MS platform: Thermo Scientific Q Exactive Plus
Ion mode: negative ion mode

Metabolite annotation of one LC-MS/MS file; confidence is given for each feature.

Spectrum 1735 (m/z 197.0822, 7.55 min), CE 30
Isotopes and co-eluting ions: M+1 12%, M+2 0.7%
162.8387 10
160.8417 4
154.0960 4
153.0919 100 C9H13O2-
152.9045 3
141.9509 2
140.9516 4
110.0370 3
96.9613 4
73.0292 2
-> Ion C10H13O4-, likely [M-H]- of C10H14O4; structure open.
Candidates for C10H14O4 [M-H]-, with the chance of each: Camphanic acid, CC12CCC(C(=O)O)(OC1=O)C2(C)C: 0.06; other: 0.94

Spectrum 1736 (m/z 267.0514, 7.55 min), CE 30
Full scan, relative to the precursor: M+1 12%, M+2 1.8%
210.0488 4
209.0454 100 C10H9O5-
121.0293 80 C7H5O2-
-> Ion C12H11O7-, likely [M-H]- of C12H12O7; structure open.
Candidates for C12H12O7 [M-H]-, with the chance of each: O=C(O)COC(=O)c1ccc(C(=O)OCCO)cc1 (in silico): 0.14; other: 0.86

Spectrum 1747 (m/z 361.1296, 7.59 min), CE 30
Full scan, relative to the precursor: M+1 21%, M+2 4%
361.1293 100 C19H21O7- (precursor)
343.1185 9 C19H19O6-
331.1170 5
301.1082 13 C17H17O5-
283.0978 8 C17H15O4-
271.0975 21 C16H15O4-
179.0709 5 C10H11O3-
165.0553 3 C9H9O3-
123.0449 3 C7H7O2-
121.0295 5 C7H5O2-
-> Composition C19H21O7-; not identified further.

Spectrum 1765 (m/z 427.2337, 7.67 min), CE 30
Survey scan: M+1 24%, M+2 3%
427.2332 98 C22H35O8- (precursor)
381.2277 100 C21H33O6-
352.2202 6
351.2176 68 C20H31O5-
219.9942 5
196.8324 5
-> Composition C22H35O8-; not identified further. Class: Steroids and steroid derivatives.

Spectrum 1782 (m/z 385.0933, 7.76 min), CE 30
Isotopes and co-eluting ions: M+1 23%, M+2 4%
385.0933 76 C20H17O8- (precursor)
341.1026 83 C19H17O6-
326.0790 35 C18H14O6-•
323.0933 14 C19H15O5-
311.0565 15 C17H11O6-
308.0692 8
297.1129 66 C18H17O4-
282.0898 65 C17H14O4-•
267.0659 100 C16H11O4-
135.0299 18 C4H7O5-
-> Composition C20H17O8-; not identified further.

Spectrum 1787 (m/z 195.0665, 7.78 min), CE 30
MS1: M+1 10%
195.0667 6 C10H11O4- (precursor)
165.9633 4
160.8421 43
152.0790 4
151.0763 100 C9H11O2-
103.9202 22
61.9884 4
-> Ion C10H11O4-, likely [M-H]- of C10H12O4; structure open.

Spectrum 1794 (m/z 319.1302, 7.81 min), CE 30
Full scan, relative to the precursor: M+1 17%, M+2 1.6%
319.1297 100 C16H19N2O5- (precursor)
275.1400 64 C15H19N2O3-
257.1296 70 C15H17N2O2-
232.1333 17
203.0956 14 C12H13NO2-•
151.0639 16 C8H9NO2-•
140.0717 14 C7H10NO2-
138.0560 29 C7H8NO2-
136.0766 89 C8H10NO-
122.0612 15 C7H8NO-
-> Ion C16H19N2O5-, likely [M-H]- of C16H20N2O5; structure open.

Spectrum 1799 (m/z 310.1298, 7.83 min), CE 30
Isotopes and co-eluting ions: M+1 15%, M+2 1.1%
210.1134 53 C11H16NO3-
182.0819 64 C9H12NO3-
138.0920 43 C8H12NO-
136.0765 100 C8H10NO-
124.0765 30 C7H10NO-
121.0293 13 C7H5O2-
99.0087 84 C4H3O3-
85.0295 13 C4H5O2-
73.0294 17 C3H5O2-
71.0133 8 C3H3O2-
-> Ion C15H20NO6-, likely [M-H]- of C15H21NO6; structure open.

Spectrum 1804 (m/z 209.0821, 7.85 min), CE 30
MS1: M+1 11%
209.0819 100 C11H13O4- (precursor)
191.0716 11 C11H11O3-
165.0921 3 C10H13O2-
147.0816 3 C10H11O-
135.0452 8 C8H7O2-
122.0374 2
121.0294 29 C7H5O2-
109.0293 2 C6H5O2-
60.0374 1
-> Composition C11H13O4-; not identified further.

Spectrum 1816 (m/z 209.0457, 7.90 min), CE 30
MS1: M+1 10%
209.0463 15 C10H9O5- (precursor)
191.0714 3
135.0453 4
122.0331 3
121.0294 100 C7H5O2-
-> Ion C10H9O5-, likely [M-H]- of C10H10O5; structure open.

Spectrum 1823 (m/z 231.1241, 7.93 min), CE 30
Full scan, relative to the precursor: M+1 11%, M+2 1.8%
231.1238 67 C11H19O5- (precursor)
213.1133 12 C11H17O4-
187.9413 4
175.9418 8
171.1027 100 C9H15O3-
169.1235 32 C10H17O2-
151.1128 4 C10H15O-
115.9207 9
99.9256 8
59.0138 23 C2H3O2-
-> Composition C11H19O5-; not identified further. Class: Hydroxy acids and derivatives.

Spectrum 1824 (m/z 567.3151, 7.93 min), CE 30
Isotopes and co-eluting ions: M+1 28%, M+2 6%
567.3149 100 C26H43N6O8- (precursor)
340.1893 4
242.1881 4 C12H24N3O2-
226.1197 36 C10H16N3O3-
223.1087 4 C11H15N2O3-
208.1092 29 C10H14N3O2-
185.1652 5 C10H21N2O-
127.0510 7 C5H7N2O2-
116.0715 16 C5H10NO2-
63.0378 5
-> Ion C26H43N6O8-, likely [M-H]- of C26H44N6O8; structure open. Class: Polypeptides.

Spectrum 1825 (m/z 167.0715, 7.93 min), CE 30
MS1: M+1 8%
167.0714 47 C9H11O3- (precursor)
139.0763 7 C8H11O2-
124.0852 3
123.0815 100 C8H11O-
120.8988 3
107.0498 10 C7H7O-
50.0620 2
-> Ion C9H11O3-, likely [M-H]- of C9H12O3; structure open.

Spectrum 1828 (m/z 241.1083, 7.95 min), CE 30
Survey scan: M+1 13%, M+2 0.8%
241.1082 27 C12H17O5- (precursor)
213.9164 37
197.1183 68 C11H17O3-
181.0870 41 C10H13O3-
149.9128 22
137.0972 9 C9H13O-
103.9202 27
68.9661 8
68.9628 15
59.0138 100 C2H3O2-
-> Composition C12H17O5-; not identified further.

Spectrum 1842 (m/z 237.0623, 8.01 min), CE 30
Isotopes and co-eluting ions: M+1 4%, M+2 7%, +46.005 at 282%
237.0618 60 C8H13O8- (precursor)
220.0523 4
219.0734 2
219.0512 100 C8H11O7-
152.9678 3
96.9600 4
-> The ion is best explained as C8H13O8-.

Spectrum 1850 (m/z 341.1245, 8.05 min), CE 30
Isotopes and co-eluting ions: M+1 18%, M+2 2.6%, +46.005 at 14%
341.1238 68 C16H21O8- (precursor)
122.0328 2
121.0293 100 C7H5O2-
59.0137 3
-> Ion C16H21O8-, likely [M-H]- of C16H22O8; structure open. Class: Benzene and substituted derivatives.
Candidates for C16H22O8 [M-H]-, with the chance of each: O=C(O)c1ccc(C(=O)OCCOCCOCCOCCO)cc1 (in silico): 0.15; bis[2-(2-hydroxyethoxy)ethyl] benzene-1,4-dicarboxylate, O=C(OCCOCCO)c1ccc(C(=O)OCCOCCO)cc1: 0.05; O=C(O)c1cccc(C(=O)OCCOCCOCCOCCO)c1 (in silico): 0.03; other: 0.77

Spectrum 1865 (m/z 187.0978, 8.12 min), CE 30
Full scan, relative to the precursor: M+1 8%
187.0974 65 C9H15O4- (precursor)
159.8786 34
141.8680 51
126.1004 4
125.0971 100 C8H13O-
123.0814 3
115.9208 3
99.9255 3
97.0656 6 C6H9O-
61.9883 11
-> Composition C9H15O4-; not identified further.

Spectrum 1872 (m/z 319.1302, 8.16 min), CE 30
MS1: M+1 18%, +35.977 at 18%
275.1405 11 C15H19N2O3-
258.1326 6
257.1294 100 C15H17N2O2-
242.1059 6
232.1352 3
228.0901 4
214.1229 3
161.0719 4 C9H9N2O-
138.0554 3
136.0768 6 C8H10NO-
-> Ion C16H19N2O5-, likely [M-H]- of C16H20N2O5; structure open.

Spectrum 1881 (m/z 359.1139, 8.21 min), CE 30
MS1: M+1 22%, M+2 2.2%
359.1159 2 C19H19O7- (precursor)
194.0541 2
193.0504 100 C10H9O4-
178.0270 17 C9H6O4-•
149.0609 8 C9H9O2-
134.0371 12 C8H6O2-•
-> Ion C19H19O7-, likely [M-H]- of C19H20O7; structure open.

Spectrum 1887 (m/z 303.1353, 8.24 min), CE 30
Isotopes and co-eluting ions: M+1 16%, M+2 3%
303.1353 57 C16H19N2O4- (precursor)
260.1486 7
259.1450 100 C15H19N2O2-
243.1144 19 C14H15N2O2-
231.1141 16 C13H15N2O2-
216.1398 24 C14H18NO-
136.0763 31 C8H10NO-
124.0766 6 C7H10NO-
122.0608 5 C7H8NO-
59.0138 7 C2H3O2-
-> Composition C16H19N2O4-; not identified further.

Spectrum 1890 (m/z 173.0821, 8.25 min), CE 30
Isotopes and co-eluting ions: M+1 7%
173.0817 50 C8H13O4- (precursor)
155.0714 9 C8H11O3-
130.0954 4
129.0920 100 C7H13O2-
111.0814 4 C7H11O-
61.9884 5
-> Ion C8H13O4-, likely [M-H]- of C8H14O4; structure open.
Candidates for C8H14O4 [M-H]-, with the chance of each: 2-Propylglutaric acid, CCCC(CCC(=O)O)C(=O)O: 0.14; other: 0.86

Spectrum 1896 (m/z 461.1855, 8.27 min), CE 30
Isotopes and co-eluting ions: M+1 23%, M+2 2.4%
461.1850 100 C21H33O9S- (precursor)
443.1747 2 C21H31O8S-
415.1814 1
400.1882 2
399.1843 26 C20H31O6S-
385.1698 3 C19H29O6S-
369.1744 1
363.2178 4 C21H31O5-
102.8489 1
96.9600 24 HO4S-
-> Ion C21H33O9S-, likely [M-H]- of C21H34O9S; structure open.

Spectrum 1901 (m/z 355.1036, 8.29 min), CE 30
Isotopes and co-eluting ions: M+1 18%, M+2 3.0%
355.1036 37 C16H19O9- (precursor)
297.0982 11 C14H17O7-
253.0718 8 C12H13O6-
209.0453 49 C10H9O5-
165.0195 14 C8H5O4-
121.0293 100 C7H5O2-
82.0277 2
-> Ion C16H19O9-, likely [M-H]- of C16H20O9; structure open. Class: Benzene and substituted derivatives.
Candidates for C16H20O9 [M-H]-, with the chance of each: O=C(O)COCCOCCOC(=O)c1ccc(C(=O)OCCO)cc1 (in silico): 0.14; other: 0.86

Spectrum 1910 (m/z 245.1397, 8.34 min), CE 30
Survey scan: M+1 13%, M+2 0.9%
245.1391 100 C12H21O5- (precursor)
227.1288 49 C12H19O4-
209.1177 10 C12H17O3-
201.1493 6 C11H21O3-
183.1387 14 C11H19O2-
165.1283 12 C11H17O-
160.8418 7
96.9596 3
67.9215 12
61.9881 3
-> Ion C12H21O5-, likely [M-H]- of C12H22O5; structure open.
Candidates for C12H22O5 [M-H]-, with the chance of each: 5-hydroxydodecanedioic acid, O=C(O)CCCCCCC(O)CCCC(=O)O: 0.20; 6-hydroxydodecanedioic acid, O=C(O)CCCCCC(O)CCCCC(=O)O: 0.16; 4-hydroxydodecanedioic acid, O=C(O)CCCCCCCC(O)CCC(=O)O (in silico): 0.06; other: 0.58

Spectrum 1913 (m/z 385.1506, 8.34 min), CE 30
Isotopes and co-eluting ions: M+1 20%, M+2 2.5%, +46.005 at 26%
385.1501 74 C18H25O9- (precursor)
122.0327 2
121.0293 100 C7H5O2-
105.0553 3
59.0137 3
-> Ion C18H25O9-, likely [M-H]- of C18H26O9; structure open. Class: Benzene and substituted derivatives.
Candidates for C18H26O9 [M-H]-, with the chance of each: O=C(O)c1ccc(C(=O)OCCOCCOCCOCCOCCO)cc1 (in silico): 0.11; O=C(O)c1ccccc1C(=O)OCCOCCOCCOCCOCCO (in silico): 0.07; O=C(OCCOCCO)c1ccccc1C(=O)OCCOCCOCCO: 0.03; other: 0.79

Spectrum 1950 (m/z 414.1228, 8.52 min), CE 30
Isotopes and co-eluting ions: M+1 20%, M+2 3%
414.1222 100 C18H24NO8S- (precursor)
399.0997 5
384.0746 5 C16H18NO8S-
204.0337 4 C7H10NO4S-
149.9861 2
124.0071 92 C2H6NO3S-
79.9573 30
-> Ion C18H24NO8S-, likely [M-H]- of C18H25NO8S; structure open.

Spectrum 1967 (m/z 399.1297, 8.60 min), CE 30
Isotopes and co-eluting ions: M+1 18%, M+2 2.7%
399.1291 45 C18H23O10- (precursor)
355.1028 6 C16H19O9-
341.1232 2
297.0979 3
209.0455 62 C10H9O5-
165.0191 4 C8H5O4-
121.0294 100 C7H5O2-
101.0243 2
68.0786 6
-> Ion C18H23O10-, likely [M-H]- of C18H24O10; structure open. Class: Benzene and substituted derivatives.
Candidates for C18H24O10 [M-H]-, with the chance of each: O=C(O)COCCOCCOCCOC(=O)c1ccc(C(=O)OCCO)cc1 (in silico): 0.17; other: 0.83

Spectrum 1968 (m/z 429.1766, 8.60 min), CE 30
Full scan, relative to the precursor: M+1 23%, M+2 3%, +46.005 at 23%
429.1761 70 C20H29O10- (precursor)
121.0294 100 C7H5O2-
61.0293 3
59.0136 4
-> Ion C20H29O10-, likely [M-H]- of C20H30O10; structure open.
Candidates for C20H30O10 [M-H]-, with the chance of each: O=C(O)c1ccc(C(=O)OCCOCCOCCOCCOCCOCCO)cc1 (in silico): 0.15; O=C(O)c1cccc(C(=O)OCCOCCOCCOCCOCCOCCO)c1 (in silico): 0.03; other: 0.82

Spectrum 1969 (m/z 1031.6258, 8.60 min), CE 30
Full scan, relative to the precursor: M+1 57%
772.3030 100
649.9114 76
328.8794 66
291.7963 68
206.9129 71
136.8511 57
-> No annotation.

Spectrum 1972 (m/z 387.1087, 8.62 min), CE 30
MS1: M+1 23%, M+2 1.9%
387.1081 45 C20H19O8- (precursor)
343.1185 38 C19H19O6-
299.1284 100 C18H19O4-
284.1046 12 C17H16O4-•
224.0323 24 C10H8O6-•
192.0420 15 C10H8O4-•
180.0425 36 C9H8O4-•
162.0321 28 C9H6O3-•
150.0325 7
148.0528 57 C9H8O2-•
-> Ion C20H19O8-, likely [M-H]- of C20H20O8; structure open.

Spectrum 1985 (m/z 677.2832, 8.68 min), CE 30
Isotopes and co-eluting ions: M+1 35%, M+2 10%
677.2819 100 C35H41N4O10- (precursor)
645.2545 47 C34H37N4O9-
520.2098 28 C28H30N3O7-
489.1877 27 C24H29N2O9-
488.1826 33 C27H26N3O6-
444.1931 15 C26H26N3O4-
279.1129 28 C17H15N2O2-
152.0715 56 C8H10NO2-
120.0821 14 C8H10N-
94.0296 17 C5H4NO-
-> Composition C35H41N4O10-; not identified further. Class: Tetrapyrroles and derivatives.

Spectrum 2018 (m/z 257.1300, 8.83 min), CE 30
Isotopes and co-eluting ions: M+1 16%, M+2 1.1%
257.1295 100 C15H17N2O2- (precursor)
242.1062 12 C14H14N2O2-•
228.0908 8 C13H12N2O2-•
214.1239 4 C14H16NO-
161.0717 4 C9H9N2O-
136.0765 3 C8H10NO-
134.0972 4 C9H12N-
134.0605 2 C8H8NO-
124.0766 24 C7H10NO-
97.0167 3 C4H3NO2-•
-> Ion C15H17N2O2-, likely [M-H]- of C15H18N2O2; structure open.

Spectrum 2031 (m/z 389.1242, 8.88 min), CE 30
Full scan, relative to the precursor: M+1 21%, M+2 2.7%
389.1239 100 C20H21O8- (precursor)
371.1120 3
330.1085 2
329.1028 29 C18H17O6-
318.1112 3
300.1003 2
286.1205 5 C17H18O4-•
285.1128 14 C17H17O4-
271.0966 3 C16H15O4-
270.0894 2
-> Composition C20H21O8-; not identified further.

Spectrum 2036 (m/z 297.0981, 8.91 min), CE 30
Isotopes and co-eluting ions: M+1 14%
297.0978 100 C14H17O7- (precursor)
254.1118 7
253.1079 77 C13H17O5-
235.0973 10 C13H15O4-
209.1179 11 C12H17O3-
191.1077 26 C12H15O2-
165.1277 3 C11H17O-
121.0659 3
111.0811 3 C7H11O-
83.0501 4 C5H7O-
-> Ion C14H17O7-, likely [M-H]- of C14H18O7; structure open.

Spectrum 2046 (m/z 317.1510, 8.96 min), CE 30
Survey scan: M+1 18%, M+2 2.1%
317.1509 100 C17H21N2O4- (precursor)
289.1552 2 C16H21N2O3-
225.0651 6
194.0814 2 C10H12NO3-
193.0743 14 C10H11NO3-•
164.0715 7 C9H10NO2-
150.0921 4 C9H12NO-
148.0767 22 C9H10NO-
124.0766 7 C7H10NO-
120.0817 24 C8H10N-
-> Ion C17H21N2O4-, likely [M-H]- of C17H22N2O4; structure open.

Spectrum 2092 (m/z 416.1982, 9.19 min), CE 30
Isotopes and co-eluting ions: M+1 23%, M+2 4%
416.1983 100 C25H26N3O3- (precursor)
292.1219 7
249.1393 13 C17H17N2-
248.1315 13 C17H16N2-•
247.1243 43 C17H15N2-
245.1071 9
233.1092 13 C16H13N2-
124.0767 20 C7H10NO-
124.0074 11
116.0505 69 C8H6N-
-> Ion C25H26N3O3-, likely [M-H]- of C25H27N3O3; structure open.

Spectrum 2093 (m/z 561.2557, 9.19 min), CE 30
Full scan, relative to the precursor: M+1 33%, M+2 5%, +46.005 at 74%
561.2557 90 C26H41O13- (precursor)
435.8972 2
121.0294 100 C7H5O2-
105.0555 4 C4H9O3-
67.9946 3
67.9906 6
61.0294 2
59.0137 5 C2H3O2-
-> The ion is best explained as C26H41O13-.

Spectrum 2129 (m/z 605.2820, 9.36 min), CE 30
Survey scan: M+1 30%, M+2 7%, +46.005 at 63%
605.2812 80 C28H45O14- (precursor)
122.0327 3
121.0294 100 C7H5O2-
105.0560 2
61.0294 3
59.0139 8 C2H3O2-
-> Formula only (level 4): ion C28H45O14-; adduct uncertain.
